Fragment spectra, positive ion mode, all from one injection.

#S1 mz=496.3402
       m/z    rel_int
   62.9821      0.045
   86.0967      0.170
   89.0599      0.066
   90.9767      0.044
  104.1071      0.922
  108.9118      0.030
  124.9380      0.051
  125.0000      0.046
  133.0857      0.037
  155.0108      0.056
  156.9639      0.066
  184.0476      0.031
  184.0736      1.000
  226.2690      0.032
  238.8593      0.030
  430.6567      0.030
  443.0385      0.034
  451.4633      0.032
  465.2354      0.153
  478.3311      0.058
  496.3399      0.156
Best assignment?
Lipid: LPC 16:0 (C24H50NO7P, [M+H]+). Retention time: 8.1 min.
Fragment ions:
86.0967 C5H12N+
104.1071 C5H14NO+
125.0000 C2H6O4P+
155.0108 C3H8O5P+
184.0736 C5H15NO4P+
478.3311 C24H49NO6P+ (loss of H2O)
496.3399 precursor

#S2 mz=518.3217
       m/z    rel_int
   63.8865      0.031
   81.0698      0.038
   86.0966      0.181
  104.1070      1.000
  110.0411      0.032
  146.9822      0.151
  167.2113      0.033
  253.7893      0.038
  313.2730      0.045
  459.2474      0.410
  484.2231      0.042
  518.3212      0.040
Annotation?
LPC 16:0, C24H50NO7P, [M+Na]+ (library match). Compound class: lysophosphatidylcholine. Retention time: 8.2 min.
Fragment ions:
81.0698 C6H9+
86.0966 C5H12N+
104.1070 C5H14NO+
146.9822 C2H5NaO4P+
313.2730 C19H37O3+
459.2474 C21H41NaO7P+ (loss of C3H9N)
518.3212 precursor

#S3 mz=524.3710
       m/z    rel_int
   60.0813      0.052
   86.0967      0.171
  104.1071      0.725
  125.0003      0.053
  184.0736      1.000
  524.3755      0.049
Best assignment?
Fragments are those of a lysophosphatidylcholine. Mass fits LPC 18:0, C26H54NO7P, as [M+H]+. The spectrum gives chain length, not branching or attachment site. Retention time: 8.2 min.
Fragment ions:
60.0813 C3H10N+
86.0967 C5H12N+
104.1071 C5H14NO+
125.0003 C2H6O4P+
184.0736 C5H15NO4P+
524.3755 precursor

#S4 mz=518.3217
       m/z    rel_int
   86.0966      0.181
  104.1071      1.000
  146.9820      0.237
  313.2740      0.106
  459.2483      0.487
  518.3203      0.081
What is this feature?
[M+Na]+ of LPC 16:0, C24H50NO7P; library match, given at the level the spectrum supports. Compound class: lysophosphatidylcholine. Retention time: 7.7 min.
Fragment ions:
86.0966 C5H12N+
104.1071 C5H14NO+
146.9820 C2H5NaO4P+
313.2740 C19H37O3+
459.2483 C21H41NaO7P+ (loss of C3H9N)
518.3203 precursor

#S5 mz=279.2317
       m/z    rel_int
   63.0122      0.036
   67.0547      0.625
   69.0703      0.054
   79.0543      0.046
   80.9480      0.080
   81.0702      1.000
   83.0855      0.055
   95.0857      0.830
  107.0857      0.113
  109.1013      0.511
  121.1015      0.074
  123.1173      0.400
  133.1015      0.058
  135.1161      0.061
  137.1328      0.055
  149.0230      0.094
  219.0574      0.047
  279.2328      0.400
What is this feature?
The ion is C18H31O2+. Likely class: Fatty Acyls. Retention time: 7.3 min.
Fragment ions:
67.0547 C5H7+
69.0703 C5H9+
79.0543 C6H7+
81.0702 C6H9+ (loss of C12H22O2)
83.0855 C6H11+ (loss of C12H20O2)
95.0857 C7H11+ (loss of C11H20O2)
107.0857 C8H11+ (loss of C10H20O2)
109.1013 C8H13+ (loss of C10H18O2)
121.1015 C9H13+ (loss of C9H18O2)
123.1173 C9H15+ (loss of C9H16O2)
133.1015 C10H13+ (loss of C8H18O2)
135.1161 C10H15+ (loss of C8H16O2)
137.1328 C10H17+ (loss of C8H14O2)
279.2328 precursor

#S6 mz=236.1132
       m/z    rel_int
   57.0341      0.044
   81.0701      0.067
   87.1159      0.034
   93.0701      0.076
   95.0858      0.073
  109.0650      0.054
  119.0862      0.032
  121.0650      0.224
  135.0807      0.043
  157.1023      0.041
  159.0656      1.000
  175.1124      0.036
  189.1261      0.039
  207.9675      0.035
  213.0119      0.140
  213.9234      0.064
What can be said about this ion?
The ion is C9H18NO6+. Retention time: 3.2 min.
Fragment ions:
57.0341 C3H5O+ (loss of C6H13NO5)
81.0701 C6H9+ (loss of C3H9NO6)
93.0701 C7H9+ (loss of C2H9NO6)
95.0858 C7H11+ (loss of C2H7NO6)
109.0650 C7H9O+ (loss of C2H9NO5)
121.0650 C8H9O+ (loss of CH9NO5)
159.0656 C7H11O4+ (loss of C2H7NO2)
Ranked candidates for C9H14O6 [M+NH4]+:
triacetin, CC(=O)OCC(COC(C)=O)OC(C)=O, p=0.34
not listed, p=0.66

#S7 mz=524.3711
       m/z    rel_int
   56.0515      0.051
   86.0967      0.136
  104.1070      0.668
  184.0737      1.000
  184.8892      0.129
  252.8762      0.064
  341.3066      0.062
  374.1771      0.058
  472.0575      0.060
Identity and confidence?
[M+H]+ of LPC 18:0, C26H54NO7P (rule-based lipid annotation). Retention time: 8.8 min.
Fragment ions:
86.0967 C5H12N+
104.1070 C5H14NO+
184.0737 C5H15NO4P+
341.3066 C21H41O3+ (loss of C5H14NO4P)

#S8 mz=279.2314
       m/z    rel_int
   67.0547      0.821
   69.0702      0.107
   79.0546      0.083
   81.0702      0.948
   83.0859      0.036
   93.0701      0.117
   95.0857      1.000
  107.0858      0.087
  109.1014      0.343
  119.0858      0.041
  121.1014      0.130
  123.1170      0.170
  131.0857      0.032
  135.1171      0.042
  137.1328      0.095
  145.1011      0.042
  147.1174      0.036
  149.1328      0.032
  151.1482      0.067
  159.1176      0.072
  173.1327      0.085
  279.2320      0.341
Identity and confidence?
The ion is C18H31O2+. Likely class: Fatty Acyls. Retention time: 6.2 min.
Fragment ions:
67.0547 C5H7+
69.0702 C5H9+
79.0546 C6H7+
81.0702 C6H9+ (loss of C12H22O2)
93.0701 C7H9+ (loss of C11H22O2)
95.0857 C7H11+ (loss of C11H20O2)
107.0858 C8H11+ (loss of C10H20O2)
109.1014 C8H13+ (loss of C10H18O2)
119.0858 C9H11+ (loss of C9H20O2)
121.1014 C9H13+ (loss of C9H18O2)
123.1170 C9H15+ (loss of C9H16O2)
135.1171 C10H15+ (loss of C8H16O2)
137.1328 C10H17+ (loss of C8H14O2)
145.1011 C11H13+ (loss of C7H18O2)
151.1482 C11H19+ (loss of C7H12O2)
279.2320 precursor

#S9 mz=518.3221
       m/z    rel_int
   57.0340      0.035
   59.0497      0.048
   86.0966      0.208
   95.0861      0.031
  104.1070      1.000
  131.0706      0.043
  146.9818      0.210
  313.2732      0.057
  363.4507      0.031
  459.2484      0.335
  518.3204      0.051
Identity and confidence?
[M+Na]+ of LPC 16:0, C24H50NO7P; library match, given at the level the spectrum supports. Branching and the place of the chain on the backbone are not determined. Belongs to lysophosphatidylcholine. Retention time: 7.2 min.
Fragment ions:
86.0966 C5H12N+
95.0861 C7H11+
104.1070 C5H14NO+
146.9818 C2H5NaO4P+
313.2732 C19H37O3+
459.2484 C21H41NaO7P+ (loss of C3H9N)
518.3204 precursor

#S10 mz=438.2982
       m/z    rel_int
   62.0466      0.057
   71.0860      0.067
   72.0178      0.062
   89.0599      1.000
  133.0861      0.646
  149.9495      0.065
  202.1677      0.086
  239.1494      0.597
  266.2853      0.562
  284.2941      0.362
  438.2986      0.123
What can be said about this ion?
C21H44NO6P, [M+H]+: LPE O-16:1 or an isomer (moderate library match). Compound class: ether lysophosphatidylethanolamine. Retention time: 7.5 min.
Fragment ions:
266.2853 C18H36N+ (loss of C3H9O6P)
284.2941 C18H38NO+ (loss of C3H7O5P)
438.2986 precursor

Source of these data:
Sample origin: Mus musculus
Mass spectrometer: Q Exactive
Study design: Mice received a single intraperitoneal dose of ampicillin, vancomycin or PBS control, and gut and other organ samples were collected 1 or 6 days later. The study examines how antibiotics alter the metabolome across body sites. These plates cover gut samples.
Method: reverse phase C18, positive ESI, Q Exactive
Extract: methanol-water (1:1)
Material: caecum
Dataset: ABX 3D Mouse Plates 1-16
Accession: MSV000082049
